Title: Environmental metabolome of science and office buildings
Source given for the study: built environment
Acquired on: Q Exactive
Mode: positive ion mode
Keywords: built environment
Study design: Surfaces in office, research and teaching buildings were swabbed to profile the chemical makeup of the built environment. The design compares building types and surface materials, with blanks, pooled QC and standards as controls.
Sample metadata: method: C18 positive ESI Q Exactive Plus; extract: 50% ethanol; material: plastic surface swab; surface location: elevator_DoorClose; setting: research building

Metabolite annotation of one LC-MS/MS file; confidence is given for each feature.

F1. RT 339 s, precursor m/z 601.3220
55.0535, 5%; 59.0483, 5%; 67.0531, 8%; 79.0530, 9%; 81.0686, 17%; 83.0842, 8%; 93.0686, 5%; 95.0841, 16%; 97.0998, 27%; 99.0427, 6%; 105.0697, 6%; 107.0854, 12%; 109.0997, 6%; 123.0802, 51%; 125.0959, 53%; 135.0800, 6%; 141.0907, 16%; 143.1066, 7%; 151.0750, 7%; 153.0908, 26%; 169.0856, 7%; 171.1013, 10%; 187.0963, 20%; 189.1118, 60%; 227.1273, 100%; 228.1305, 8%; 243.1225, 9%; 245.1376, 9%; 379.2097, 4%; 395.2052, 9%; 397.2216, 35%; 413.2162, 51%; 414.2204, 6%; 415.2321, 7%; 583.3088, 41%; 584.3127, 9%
Likely formula C30H48O12 ([M+H]+, ion C30H49O12+). Estimated probability 0.93.
Fragment ions: 583.3088 C30H47O11+ (H2O lost); 415.2321 C21H35O8+ (C9H14O4 lost); 413.2162 C21H33O8+ (C9H16O4 lost); 397.2216 C21H33O7+; 395.2052 C21H31O7+; 379.2097 C21H31O6+; 245.1376 C12H21O5+; 243.1225 C12H19O5+; 227.1273 C12H19O4+; 189.1118 C9H17O4+; 187.0963 C9H15O4+; 171.1013 C9H15O3+; 169.0856 C9H13O3+; 153.0908 C9H13O2+; 151.0750 C9H11O2+; 143.1066 C8H15O2+; 141.0907 C8H13O2+; 135.0800 C9H11O+; 125.0959 C8H13O+; 123.0802 C8H11O+; 107.0854 C8H11+; 105.0697 C8H9+; 67.0531 C5H7+; 59.0483 C3H7O+; 55.0535 C4H7+

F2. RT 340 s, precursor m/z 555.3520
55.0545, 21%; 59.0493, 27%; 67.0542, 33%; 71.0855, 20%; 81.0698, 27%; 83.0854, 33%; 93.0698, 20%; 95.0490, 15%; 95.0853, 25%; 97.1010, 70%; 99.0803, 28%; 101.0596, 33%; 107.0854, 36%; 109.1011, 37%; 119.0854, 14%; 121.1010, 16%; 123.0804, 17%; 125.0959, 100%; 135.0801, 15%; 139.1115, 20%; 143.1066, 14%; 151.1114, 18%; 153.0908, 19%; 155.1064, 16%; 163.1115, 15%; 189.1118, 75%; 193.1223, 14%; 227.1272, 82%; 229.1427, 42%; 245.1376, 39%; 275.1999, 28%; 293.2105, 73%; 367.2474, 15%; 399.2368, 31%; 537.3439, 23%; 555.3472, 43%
Ion formula probably C30H51O9+. Estimated probability 0.78.
Fragment ions: 555.3472 C30H51O9+ precursor; 399.2368 C21H35O7+ (C9H16O2 lost); 367.2474 C21H35O5+ (C9H16O4 lost); 293.2105 C18H29O3+; 275.1999 C18H27O2+; 245.1376 C12H21O5+; 229.1427 C12H21O4+; 227.1272 C12H19O4+; 193.1223 C12H17O2+; 189.1118 C9H17O4+; 163.1115 C11H15O+; 155.1064 C9H15O2+; 153.0908 C9H13O2+; 151.1114 C10H15O+; 143.1066 C8H15O2+; 139.1115 C9H15O+; 135.0801 C9H11O+; 125.0959 C8H13O+; 123.0804 C8H11O+; 121.1010 C9H13+; 119.0854 C9H11+; 109.1011 C8H13+; 107.0854 C8H11+; 101.0596 C5H9O2+; 99.0803 C6H11O+; 97.1010 C7H13+; 95.0853 C7H11+; 95.0490 C6H7O+; 93.0698 C7H9+; 83.0854 C6H11+; 81.0698 C6H9+; 71.0855 C5H11+; 67.0542 C5H7+; 59.0493 C3H7O+; 55.0545 C4H7+

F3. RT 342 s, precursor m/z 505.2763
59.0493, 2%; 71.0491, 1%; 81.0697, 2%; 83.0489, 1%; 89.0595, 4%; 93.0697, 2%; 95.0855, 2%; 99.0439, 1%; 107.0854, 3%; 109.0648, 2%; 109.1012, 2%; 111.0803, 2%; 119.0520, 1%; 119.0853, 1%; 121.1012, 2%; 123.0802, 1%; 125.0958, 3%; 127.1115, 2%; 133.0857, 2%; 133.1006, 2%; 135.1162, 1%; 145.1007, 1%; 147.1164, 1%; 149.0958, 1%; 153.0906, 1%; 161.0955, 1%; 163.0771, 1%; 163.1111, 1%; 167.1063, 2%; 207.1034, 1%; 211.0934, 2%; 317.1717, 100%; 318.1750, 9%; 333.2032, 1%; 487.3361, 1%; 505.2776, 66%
Likely formula C26H42O8 ([M+Na]+, ion C26H42NaO8+). Estimated probability 0.96.
Fragment ions: 505.2776 C26H42NaO8+ precursor; 317.1717 C17H26NaO4+ (C9H16O4 lost)

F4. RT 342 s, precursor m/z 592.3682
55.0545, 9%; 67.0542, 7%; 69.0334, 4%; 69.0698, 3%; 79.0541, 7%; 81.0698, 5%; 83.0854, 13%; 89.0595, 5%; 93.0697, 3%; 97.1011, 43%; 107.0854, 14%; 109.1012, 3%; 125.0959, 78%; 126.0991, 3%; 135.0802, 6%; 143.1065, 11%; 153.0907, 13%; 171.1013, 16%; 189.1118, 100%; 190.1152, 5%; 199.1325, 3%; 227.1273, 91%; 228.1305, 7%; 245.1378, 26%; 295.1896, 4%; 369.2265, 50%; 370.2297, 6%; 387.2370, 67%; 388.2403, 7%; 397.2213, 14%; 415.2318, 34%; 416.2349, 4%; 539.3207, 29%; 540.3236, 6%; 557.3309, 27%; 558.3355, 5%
Likely formula C29H50O11 ([M+NH4]+, ion C29H54NO11+). Estimated probability 1.00.
Fragment ions: 557.3309 C29H49O10+ (H2O + NH3 lost); 539.3207 C29H47O9+ (2 H2O + NH3 lost); 415.2318 C21H35O8+ (C8H19NO3 lost); 387.2370 C20H35O7+; 369.2265 C20H33O6+; 245.1378 C12H21O5+; 227.1273 C12H19O4+; 189.1118 C9H17O4+; 171.1013 C9H15O3+; 153.0907 C9H13O2+; 143.1065 C8H15O2+; 135.0802 C9H11O+; 125.0959 C8H13O+; 107.0854 C8H11+; 97.1011 C7H13+; 89.0595 C4H9O2+; 83.0854 C6H11+; 81.0698 C6H9+; 79.0541 C6H7+; 67.0542 C5H7+; 55.0545 C4H7+

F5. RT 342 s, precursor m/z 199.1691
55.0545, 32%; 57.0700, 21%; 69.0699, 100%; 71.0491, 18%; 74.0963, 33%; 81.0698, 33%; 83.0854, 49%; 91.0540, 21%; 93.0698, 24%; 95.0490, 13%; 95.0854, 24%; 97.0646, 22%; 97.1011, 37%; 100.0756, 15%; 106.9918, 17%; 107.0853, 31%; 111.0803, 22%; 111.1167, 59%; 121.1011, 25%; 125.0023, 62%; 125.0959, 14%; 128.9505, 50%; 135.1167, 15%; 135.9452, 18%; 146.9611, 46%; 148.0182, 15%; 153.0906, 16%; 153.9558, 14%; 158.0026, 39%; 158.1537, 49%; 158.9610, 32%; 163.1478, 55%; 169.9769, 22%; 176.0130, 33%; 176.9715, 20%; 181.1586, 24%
The ion is C12H23O2+. Possibly formed in the source. Estimated probability 1.00.
Fragment ions: 181.1586 C12H21O+ (H2O lost); 163.1478 C12H19+ (2 H2O lost); 135.1167 C10H15+ (C2H8O2 lost); 125.0959 C8H13O+ (C4H10O lost); 121.1011 C9H13+ (C3H10O2 lost); 111.1167 C8H15+ (C4H8O2 lost); 111.0803 C7H11O+ (C5H12O lost); 107.0853 C8H11+ (C4H12O2 lost); 97.1011 C7H13+ (C5H10O2 lost); 97.0646 C6H9O+ (C6H14O lost); 95.0854 C7H11+ (C5H12O2 lost); 95.0490 C6H7O+ (C6H16O lost); 93.0698 C7H9+ (C5H14O2 lost); 91.0540 C7H7+ (C5H16O2 lost); 83.0854 C6H11+ (C6H12O2 lost); 81.0698 C6H9+ (C6H14O2 lost); 71.0491 C4H7O+ (C8H16O lost); 69.0699 C5H9+ (C7H14O2 lost); 57.0700 C4H9+ (C8H14O2 lost); 55.0545 C4H7+ (C8H16O2 lost)

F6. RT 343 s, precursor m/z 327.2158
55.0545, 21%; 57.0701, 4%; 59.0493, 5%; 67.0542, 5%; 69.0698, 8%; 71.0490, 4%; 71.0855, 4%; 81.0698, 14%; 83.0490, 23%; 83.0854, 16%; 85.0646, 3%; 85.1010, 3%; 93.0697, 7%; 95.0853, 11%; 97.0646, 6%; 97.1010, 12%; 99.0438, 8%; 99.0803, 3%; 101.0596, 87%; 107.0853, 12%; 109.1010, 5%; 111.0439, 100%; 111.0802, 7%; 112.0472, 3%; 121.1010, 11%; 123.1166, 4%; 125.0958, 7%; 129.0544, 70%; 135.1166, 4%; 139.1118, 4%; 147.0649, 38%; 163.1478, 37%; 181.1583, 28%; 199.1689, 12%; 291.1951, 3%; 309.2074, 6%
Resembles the [M+H-H2O]+ spectrum of 3-hydroxylauroyl glutamic acid (CCCCCCCCCC(O)CC(=O)NC(CCC(=O)O)C(=O)O, m/z 328.2118); the precursor differs by +CH -N. That gives C18H31O5+. Treat the relationship as a lead only.
Fragment ions: 181.1583 C12H21O+ (C6H10O4 lost); 163.1478 C12H19+ (C6H12O5 lost); 147.0649 C6H11O4+ (C12H20O lost); 135.1166 C10H15+ (C8H16O5 lost); 129.0544 C6H9O3+ (C12H22O2 lost); 123.1166 C9H15+; 121.1010 C9H13+; 111.0802 C7H11O+; 109.1010 C8H13+; 107.0853 C8H11+; 101.0596 C5H9O2+; 97.1010 C7H13+; 97.0646 C6H9O+; 95.0853 C7H11+; 93.0697 C7H9+; 85.0646 C5H9O+; 83.0854 C6H11+; 83.0490 C5H7O+; 81.0698 C6H9+; 71.0855 C5H11+; 69.0698 C5H9+; 67.0542 C5H7+; 59.0493 C3H7O+; 57.0701 C4H9+; 55.0545 C4H7+

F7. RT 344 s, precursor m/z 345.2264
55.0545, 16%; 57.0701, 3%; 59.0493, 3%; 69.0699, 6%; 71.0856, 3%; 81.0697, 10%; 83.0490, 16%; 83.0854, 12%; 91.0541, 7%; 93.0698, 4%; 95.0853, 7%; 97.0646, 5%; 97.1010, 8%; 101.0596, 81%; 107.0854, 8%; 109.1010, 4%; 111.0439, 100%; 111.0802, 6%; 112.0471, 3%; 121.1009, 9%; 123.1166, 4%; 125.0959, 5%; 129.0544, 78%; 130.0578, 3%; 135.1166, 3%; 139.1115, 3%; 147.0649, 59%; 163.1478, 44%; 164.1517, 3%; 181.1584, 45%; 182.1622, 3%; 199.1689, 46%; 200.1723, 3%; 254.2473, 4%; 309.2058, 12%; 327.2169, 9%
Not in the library, but it fragments like 3-hydroxylauroyl glutamic acid (CCCCCCCCCC(O)CC(=O)NC(CCC(=O)O)C(=O)O) offset by -0.9952 = +CH -N. That gives C18H32O6 ([M+H]+). The formula is firmer than the structure.
Fragment ions: 327.2169 C18H31O5+ (H2O lost); 309.2058 C18H29O4+ (2 H2O lost); 181.1584 C12H21O+ (C6H12O5 lost); 163.1478 C12H19+ (C6H14O6 lost); 147.0649 C6H11O4+ (C12H22O2 lost); 135.1166 C10H15+; 129.0544 C6H9O3+; 125.0959 C8H13O+; 123.1166 C9H15+; 121.1009 C9H13+; 111.0802 C7H11O+; 109.1010 C8H13+; 107.0854 C8H11+; 101.0596 C5H9O2+; 97.1010 C7H13+; 97.0646 C6H9O+; 95.0853 C7H11+; 93.0698 C7H9+; 83.0854 C6H11+; 83.0490 C5H7O+; 81.0697 C6H9+; 71.0856 C5H11+; 69.0699 C5H9+; 59.0493 C3H7O+; 57.0701 C4H9+; 55.0545 C4H7+

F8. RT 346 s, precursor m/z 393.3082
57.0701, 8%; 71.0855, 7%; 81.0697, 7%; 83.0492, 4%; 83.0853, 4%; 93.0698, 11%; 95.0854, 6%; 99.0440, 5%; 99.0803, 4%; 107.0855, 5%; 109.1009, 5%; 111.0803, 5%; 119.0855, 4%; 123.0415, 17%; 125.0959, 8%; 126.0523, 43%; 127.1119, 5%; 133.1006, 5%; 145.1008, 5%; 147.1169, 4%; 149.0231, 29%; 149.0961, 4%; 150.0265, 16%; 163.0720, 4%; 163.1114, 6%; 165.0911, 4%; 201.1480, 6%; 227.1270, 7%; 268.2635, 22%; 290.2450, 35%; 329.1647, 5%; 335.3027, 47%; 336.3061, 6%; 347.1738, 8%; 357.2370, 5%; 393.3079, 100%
The ion is C21H42N2NaO3+. Another ion of the same compound would help confirm this. Estimated probability 0.91.
Fragment ions: 393.3079 C21H42N2NaO3+ precursor; 335.3027 C19H40N2NaO+ (C2H2O2 lost); 290.2450 C17H33NNaO+ (C4H9NO2 lost); 268.2635 C17H34NO+ (C4H8NNaO2 lost); 201.1480 C11H21O3+ (C10H21N2Na lost); 165.0911 C10H13O2+; 163.1114 C11H15O+; 163.0720 C8H12NaO2+; 149.0961 C10H13O+; 147.1169 C11H15+; 145.1008 C11H13+; 133.1006 C10H13+; 127.1119 C8H15O+; 126.0523 C4H9NNaO2+; 125.0959 C8H13O+; 123.0415 C5H8NaO2+; 119.0855 C9H11+; 111.0803 C7H11O+; 109.1009 C8H13+; 107.0855 C8H11+; 99.0803 C6H11O+; 99.0440 C5H7O2+; 95.0854 C7H11+; 93.0698 C7H9+; 83.0853 C6H11+; 83.0492 C5H7O+; 81.0697 C6H9+; 71.0855 C5H11+; 57.0701 C4H9+

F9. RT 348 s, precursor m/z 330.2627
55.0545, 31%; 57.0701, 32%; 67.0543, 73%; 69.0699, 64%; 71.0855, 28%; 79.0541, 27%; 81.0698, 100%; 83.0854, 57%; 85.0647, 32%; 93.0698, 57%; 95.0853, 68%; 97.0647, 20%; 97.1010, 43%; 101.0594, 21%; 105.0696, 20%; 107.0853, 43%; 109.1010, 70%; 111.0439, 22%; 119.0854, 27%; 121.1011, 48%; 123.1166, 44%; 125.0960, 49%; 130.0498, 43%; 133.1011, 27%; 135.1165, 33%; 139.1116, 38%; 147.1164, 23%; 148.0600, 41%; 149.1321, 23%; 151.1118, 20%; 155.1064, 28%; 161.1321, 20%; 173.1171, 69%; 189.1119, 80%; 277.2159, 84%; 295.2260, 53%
The ion is C18H36NO4+. Estimated probability 1.00.
Fragment ions: 295.2260 C18H31O3+ (H2O + NH3 lost); 277.2159 C18H29O2+ (2 H2O + NH3 lost); 189.1119 C9H17O4+ (C9H19N lost); 173.1171 C9H17O3+ (C9H19NO lost); 161.1321 C12H17+ (C6H19NO4 lost); 155.1064 C9H15O2+ (C9H21NO2 lost); 151.1118 C10H15O+ (C8H21NO3 lost); 149.1321 C11H17+ (C7H19NO4 lost); 147.1164 C11H15+ (C7H21NO4 lost); 139.1116 C9H15O+ (C9H21NO3 lost); 135.1165 C10H15+ (C8H21NO4 lost); 133.1011 C10H13+ (C8H23NO4 lost); 125.0960 C8H13O+; 123.1166 C9H15+; 121.1011 C9H13+; 119.0854 C9H11+; 111.0439 C6H7O2+; 109.1010 C8H13+; 107.0853 C8H11+; 105.0696 C8H9+; 101.0594 C5H9O2+; 97.1010 C7H13+; 97.0647 C6H9O+; 95.0853 C7H11+; 93.0698 C7H9+; 85.0647 C5H9O+; 83.0854 C6H11+; 81.0698 C6H9+; 79.0541 C6H7+; 71.0855 C5H11+; 69.0699 C5H9+; 67.0543 C5H7+; 57.0701 C4H9+; 55.0545 C4H7+

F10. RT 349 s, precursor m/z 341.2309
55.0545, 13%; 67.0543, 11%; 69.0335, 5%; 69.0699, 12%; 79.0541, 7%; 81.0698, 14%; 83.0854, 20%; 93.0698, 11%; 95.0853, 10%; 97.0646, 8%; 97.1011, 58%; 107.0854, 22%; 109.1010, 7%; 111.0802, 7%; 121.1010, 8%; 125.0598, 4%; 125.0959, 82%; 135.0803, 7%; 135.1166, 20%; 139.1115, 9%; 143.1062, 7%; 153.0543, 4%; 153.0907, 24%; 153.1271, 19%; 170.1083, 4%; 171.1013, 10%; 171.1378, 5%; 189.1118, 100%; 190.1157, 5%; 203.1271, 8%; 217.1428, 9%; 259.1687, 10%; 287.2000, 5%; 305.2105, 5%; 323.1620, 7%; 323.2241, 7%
The ion is C19H33O5+. Estimated probability 0.97.
Fragment ions: 305.2105 C19H29O3+ (2 H2O lost); 287.2000 C19H27O2+ (3 H2O lost); 259.1687 C17H23O2+ (C2H10O3 lost); 217.1428 C11H21O4+ (C8H12O lost); 203.1271 C10H19O4+ (C9H14O lost); 189.1118 C9H17O4+ (C10H16O lost); 171.1378 C10H19O2+ (C9H14O3 lost); 171.1013 C9H15O3+ (C10H18O2 lost); 153.1271 C10H17O+ (C9H16O4 lost); 153.0907 C9H13O2+ (C10H20O3 lost); 143.1062 C8H15O2+ (C11H18O3 lost); 139.1115 C9H15O+; 135.1166 C10H15+; 135.0803 C9H11O+; 125.0959 C8H13O+; 125.0598 C7H9O2+; 121.1010 C9H13+; 111.0802 C7H11O+; 109.1010 C8H13+; 107.0854 C8H11+; 97.1011 C7H13+; 97.0646 C6H9O+; 95.0853 C7H11+; 93.0698 C7H9+; 83.0854 C6H11+; 81.0698 C6H9+; 79.0541 C6H7+; 69.0699 C5H9+; 69.0335 C4H5O+; 67.0543 C5H7+; 55.0545 C4H7+

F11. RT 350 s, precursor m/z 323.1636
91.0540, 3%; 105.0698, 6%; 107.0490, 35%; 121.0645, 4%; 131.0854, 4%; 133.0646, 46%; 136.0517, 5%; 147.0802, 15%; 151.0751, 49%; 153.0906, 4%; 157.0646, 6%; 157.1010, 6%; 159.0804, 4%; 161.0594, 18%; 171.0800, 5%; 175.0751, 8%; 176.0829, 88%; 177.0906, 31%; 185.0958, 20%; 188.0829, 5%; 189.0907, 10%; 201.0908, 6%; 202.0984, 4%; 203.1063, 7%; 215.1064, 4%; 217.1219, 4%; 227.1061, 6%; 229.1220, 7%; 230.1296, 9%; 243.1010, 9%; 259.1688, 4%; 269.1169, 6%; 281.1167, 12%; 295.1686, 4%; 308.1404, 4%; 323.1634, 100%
Ion formula probably C21H23O3+. Another ion of the same compound would help confirm this. Estimated probability 0.68.
Fragment ions: 323.1634 C21H23O3+ precursor; 295.1686 C20H23O2+ (CO lost); 281.1167 C18H17O3+ (C3H6 lost); 269.1169 C17H17O3+ (C4H6 lost); 243.1010 C15H15O3+ (C6H8 lost); 230.1296 C15H18O2+•; 229.1220 C15H17O2+ (C6H6O lost); 227.1061 C15H15O2+ (C6H8O lost); 217.1219 C14H17O2+ (C7H6O lost); 215.1064 C14H15O2+ (C7H8O lost); 203.1063 C13H15O2+ (C8H8O lost); 201.0908 C13H13O2+ (C8H10O lost); 189.0907 C12H13O2+ (C9H10O lost); 185.0958 C13H13O+ (C8H10O2 lost); 177.0906 C11H13O2+ (C10H10O lost); 176.0829 C11H12O2+•; 175.0751 C11H11O2+ (C10H12O lost); 171.0800 C12H11O+ (C9H12O2 lost); 161.0594 C10H9O2+ (C11H14O lost); 159.0804 C11H11O+ (C10H12O2 lost); 157.1010 C12H13+ (C9H10O3 lost); 157.0646 C11H9O+ (C10H14O2 lost); 153.0906 C9H13O2+ (C12H10O lost); 151.0751 C9H11O2+ (C12H12O lost); 147.0802 C10H11O+ (C11H12O2 lost); 133.0646 C9H9O+ (C12H14O2 lost); 131.0854 C10H11+ (C11H12O3 lost); 121.0645 C8H9O+; 107.0490 C7H7O+; 105.0698 C8H9+

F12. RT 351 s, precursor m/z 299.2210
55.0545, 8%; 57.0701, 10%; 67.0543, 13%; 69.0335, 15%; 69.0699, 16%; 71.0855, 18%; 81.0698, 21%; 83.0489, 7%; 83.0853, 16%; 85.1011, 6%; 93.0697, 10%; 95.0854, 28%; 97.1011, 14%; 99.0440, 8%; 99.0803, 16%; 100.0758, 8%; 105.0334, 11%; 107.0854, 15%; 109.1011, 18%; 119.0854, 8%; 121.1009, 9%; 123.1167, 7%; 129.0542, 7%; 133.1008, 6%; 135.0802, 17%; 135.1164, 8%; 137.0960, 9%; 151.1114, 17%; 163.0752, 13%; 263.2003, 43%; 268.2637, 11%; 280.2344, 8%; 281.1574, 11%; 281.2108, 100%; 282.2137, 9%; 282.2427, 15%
Likely formula C17H30O4 ([M+H]+, ion C17H31O4+). Estimated probability 0.83.
Fragment ions: 281.2108 C17H29O3+ (H2O lost); 263.2003 C17H27O2+ (2 H2O lost); 163.0752 C10H11O2+ (C7H20O2 lost); 151.1114 C10H15O+ (C7H16O3 lost); 137.0960 C9H13O+ (C8H18O3 lost); 135.1164 C10H15+ (C7H16O4 lost); 135.0802 C9H11O+ (C8H20O3 lost); 133.1008 C10H13+ (C7H18O4 lost); 129.0542 C6H9O3+ (C11H22O lost); 123.1167 C9H15+ (C8H16O4 lost); 121.1009 C9H13+ (C8H18O4 lost); 119.0854 C9H11+ (C8H20O4 lost); 109.1011 C8H13+ (C9H18O4 lost); 107.0854 C8H11+ (C9H20O4 lost); 105.0334 C7H5O+ (C10H26O3 lost); 99.0803 C6H11O+; 99.0440 C5H7O2+; 97.1011 C7H13+; 95.0854 C7H11+; 93.0697 C7H9+; 85.1011 C6H13+; 83.0853 C6H11+; 83.0489 C5H7O+; 81.0698 C6H9+; 71.0855 C5H11+; 69.0699 C5H9+; 69.0335 C4H5O+; 67.0543 C5H7+; 57.0701 C4H9+; 55.0545 C4H7+

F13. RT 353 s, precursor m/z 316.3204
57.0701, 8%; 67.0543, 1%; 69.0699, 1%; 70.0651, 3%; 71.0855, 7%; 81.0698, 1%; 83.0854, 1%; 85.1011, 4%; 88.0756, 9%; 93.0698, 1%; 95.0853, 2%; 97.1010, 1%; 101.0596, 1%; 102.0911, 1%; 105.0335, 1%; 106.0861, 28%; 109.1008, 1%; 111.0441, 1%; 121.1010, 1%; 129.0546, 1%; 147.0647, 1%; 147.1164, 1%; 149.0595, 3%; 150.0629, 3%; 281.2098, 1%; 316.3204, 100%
The ion is C19H42NO2+. Class: Fatty Acyls. Estimated probability 1.00.
Fragment ions: 316.3204 C19H42NO2+ precursor; 95.0853 C7H11+; 85.1011 C6H13+; 71.0855 C5H11+; 57.0701 C4H9+

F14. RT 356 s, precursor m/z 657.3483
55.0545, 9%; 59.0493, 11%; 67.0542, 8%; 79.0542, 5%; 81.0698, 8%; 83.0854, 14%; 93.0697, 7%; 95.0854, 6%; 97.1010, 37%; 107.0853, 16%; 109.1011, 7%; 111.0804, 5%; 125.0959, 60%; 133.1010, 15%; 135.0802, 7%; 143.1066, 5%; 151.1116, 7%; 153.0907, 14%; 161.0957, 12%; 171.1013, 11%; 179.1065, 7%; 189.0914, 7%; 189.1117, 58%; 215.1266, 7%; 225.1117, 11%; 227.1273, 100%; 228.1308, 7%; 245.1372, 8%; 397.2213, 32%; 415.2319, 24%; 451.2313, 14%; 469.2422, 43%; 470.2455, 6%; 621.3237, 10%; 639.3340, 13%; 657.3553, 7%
Likely formula C33H52O13 ([M+H]+, ion C33H53O13+). Class: Carboxylic acids and derivatives. Estimated probability 0.92.
Fragment ions: 621.3237 C33H49O11+ (2 H2O lost); 469.2422 C24H37O9+ (C9H16O4 lost); 451.2313 C24H35O8+; 415.2319 C21H35O8+; 397.2213 C21H33O7+; 245.1372 C12H21O5+; 227.1273 C12H19O4+; 225.1117 C12H17O4+; 215.1266 C11H19O4+; 189.1117 C9H17O4+; 189.0914 C12H13O2+; 179.1065 C11H15O2+; 171.1013 C9H15O3+; 161.0957 C11H13O+; 153.0907 C9H13O2+; 151.1116 C10H15O+; 143.1066 C8H15O2+; 135.0802 C9H11O+; 133.1010 C10H13+; 125.0959 C8H13O+; 111.0804 C7H11O+; 109.1011 C8H13+; 107.0853 C8H11+; 97.1010 C7H13+; 95.0854 C7H11+; 93.0697 C7H9+; 83.0854 C6H11+; 81.0698 C6H9+; 79.0542 C6H7+; 67.0542 C5H7+; 59.0493 C3H7O+; 55.0545 C4H7+

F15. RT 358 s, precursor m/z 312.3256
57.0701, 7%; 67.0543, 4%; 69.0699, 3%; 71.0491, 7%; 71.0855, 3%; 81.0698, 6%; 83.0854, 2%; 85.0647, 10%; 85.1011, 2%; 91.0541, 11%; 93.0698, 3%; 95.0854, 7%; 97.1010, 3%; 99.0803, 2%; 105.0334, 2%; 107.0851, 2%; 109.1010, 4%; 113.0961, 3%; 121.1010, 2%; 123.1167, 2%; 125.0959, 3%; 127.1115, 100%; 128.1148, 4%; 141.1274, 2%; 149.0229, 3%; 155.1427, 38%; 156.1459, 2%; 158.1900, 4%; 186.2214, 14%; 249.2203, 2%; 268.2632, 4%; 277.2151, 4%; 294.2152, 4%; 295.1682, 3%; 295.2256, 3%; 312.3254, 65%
The ion is C20H42NO+. Estimated probability 0.93.
Fragment ions: 312.3254 C20H42NO+ precursor; 268.2632 C17H34NO+ (C3H8 lost); 186.2214 C12H28N+ (C8H14O lost); 158.1900 C10H24N+ (C10H18O lost); 155.1427 C10H19O+ (C10H23N lost); 127.1115 C8H15O+ (C12H27N lost); 109.1010 C8H13+; 95.0854 C7H11+; 85.0647 C5H9O+; 81.0698 C6H9+; 71.0491 C4H7O+; 57.0701 C4H9+

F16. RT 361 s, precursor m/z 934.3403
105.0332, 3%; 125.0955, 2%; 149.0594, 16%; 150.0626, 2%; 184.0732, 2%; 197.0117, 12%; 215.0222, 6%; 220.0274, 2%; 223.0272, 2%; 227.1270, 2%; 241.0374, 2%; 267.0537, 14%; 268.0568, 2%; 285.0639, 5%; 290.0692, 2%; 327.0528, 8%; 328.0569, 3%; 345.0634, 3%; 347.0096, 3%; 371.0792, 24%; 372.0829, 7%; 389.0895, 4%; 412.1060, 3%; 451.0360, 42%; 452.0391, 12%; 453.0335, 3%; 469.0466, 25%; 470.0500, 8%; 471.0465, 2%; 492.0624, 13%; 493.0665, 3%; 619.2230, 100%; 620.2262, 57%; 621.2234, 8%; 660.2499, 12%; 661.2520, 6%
No confident match or formula.

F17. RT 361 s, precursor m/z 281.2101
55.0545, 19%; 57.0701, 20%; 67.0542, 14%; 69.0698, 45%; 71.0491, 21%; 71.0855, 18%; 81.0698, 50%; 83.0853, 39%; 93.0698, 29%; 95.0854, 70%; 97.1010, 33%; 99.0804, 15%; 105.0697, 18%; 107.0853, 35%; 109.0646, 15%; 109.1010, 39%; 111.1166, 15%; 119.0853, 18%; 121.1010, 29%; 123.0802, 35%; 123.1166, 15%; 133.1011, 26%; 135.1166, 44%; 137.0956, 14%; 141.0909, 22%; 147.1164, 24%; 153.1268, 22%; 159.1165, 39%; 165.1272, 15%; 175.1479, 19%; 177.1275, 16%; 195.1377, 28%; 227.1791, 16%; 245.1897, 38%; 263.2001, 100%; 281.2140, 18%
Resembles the [M+H-H2O]+ spectrum of FA 18:2;O (m/z 279.2319); the precursor differs by +O -CH2. Ion formula C17H29O3+. Treat the relationship as a lead only.
Fragment ions: 281.2140 C17H29O3+ precursor; 263.2001 C17H27O2+ (H2O lost); 245.1897 C17H25O+ (2 H2O lost); 177.1275 C12H17O+ (C5H12O2 lost); 175.1479 C13H19+ (C4H10O3 lost); 165.1272 C11H17O+ (C6H12O2 lost); 153.1268 C10H17O+ (C7H12O2 lost); 147.1164 C11H15+ (C6H14O3 lost); 141.0909 C8H13O2+ (C9H16O lost); 137.0956 C9H13O+ (C8H16O2 lost); 135.1166 C10H15+ (C7H14O3 lost); 133.1011 C10H13+ (C7H16O3 lost); 123.1166 C9H15+ (C8H14O3 lost); 123.0802 C8H11O+ (C9H18O2 lost); 121.1010 C9H13+ (C8H16O3 lost); 119.0853 C9H11+ (C8H18O3 lost); 111.1166 C8H15+ (C9H14O3 lost); 109.1010 C8H13+ (C9H16O3 lost); 109.0646 C7H9O+ (C10H20O2 lost); 107.0853 C8H11+ (C9H18O3 lost); 105.0697 C8H9+ (C9H20O3 lost); 99.0804 C6H11O+ (C11H18O2 lost); 97.1010 C7H13+ (C10H16O3 lost); 95.0854 C7H11+ (C10H18O3 lost); 93.0698 C7H9+ (C10H20O3 lost); 83.0853 C6H11+ (C11H18O3 lost); 81.0698 C6H9+; 71.0855 C5H11+; 71.0491 C4H7O+; 69.0698 C5H9+; 67.0542 C5H7+; 57.0701 C4H9+; 55.0545 C4H7+

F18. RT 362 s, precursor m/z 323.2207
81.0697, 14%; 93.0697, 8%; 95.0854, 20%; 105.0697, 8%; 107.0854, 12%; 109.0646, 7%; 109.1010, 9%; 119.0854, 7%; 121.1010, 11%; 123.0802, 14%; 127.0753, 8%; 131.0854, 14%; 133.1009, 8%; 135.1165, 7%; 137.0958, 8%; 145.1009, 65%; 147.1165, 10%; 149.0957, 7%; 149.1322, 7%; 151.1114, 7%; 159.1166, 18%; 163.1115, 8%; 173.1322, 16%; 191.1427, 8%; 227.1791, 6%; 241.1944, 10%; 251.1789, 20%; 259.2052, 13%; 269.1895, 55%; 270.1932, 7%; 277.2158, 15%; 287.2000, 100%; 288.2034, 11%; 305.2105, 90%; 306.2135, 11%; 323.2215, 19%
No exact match. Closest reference: aphidicolin, CC1(CO)C(O)CCC2(C)C1CCC1CC3CC12CCC3(O)CO ([M+H-H2O]+ 321.2424), shifted by +1.9793 (+O -CH2). Ion formula C19H31O4+. The scaffold is a hypothesis.
Fragment ions: 323.2215 C19H31O4+ precursor; 305.2105 C19H29O3+ (H2O lost); 287.2000 C19H27O2+ (2 H2O lost); 269.1895 C19H25O+ (3 H2O lost); 259.2052 C18H27O+ (CH2O2 + H2O lost); 227.1791 C17H23+ (C2H8O4 lost); 173.1322 C13H17+ (C6H14O4 lost); 163.1115 C11H15O+ (C8H16O3 lost); 159.1166 C12H15+ (C7H16O4 lost); 151.1114 C10H15O+ (C9H16O3 lost); 149.1322 C11H17+ (C8H14O4 lost); 149.0957 C10H13O+ (C9H18O3 lost); 147.1165 C11H15+ (C8H16O4 lost); 145.1009 C11H13+ (C8H18O4 lost); 137.0958 C9H13O+ (C10H18O3 lost); 135.1165 C10H15+ (C9H16O4 lost); 133.1009 C10H13+ (C9H18O4 lost); 131.0854 C10H11+ (C9H20O4 lost); 123.0802 C8H11O+; 121.1010 C9H13+; 119.0854 C9H11+; 109.1010 C8H13+; 109.0646 C7H9O+; 107.0854 C8H11+; 105.0697 C8H9+; 95.0854 C7H11+; 93.0697 C7H9+; 81.0697 C6H9+
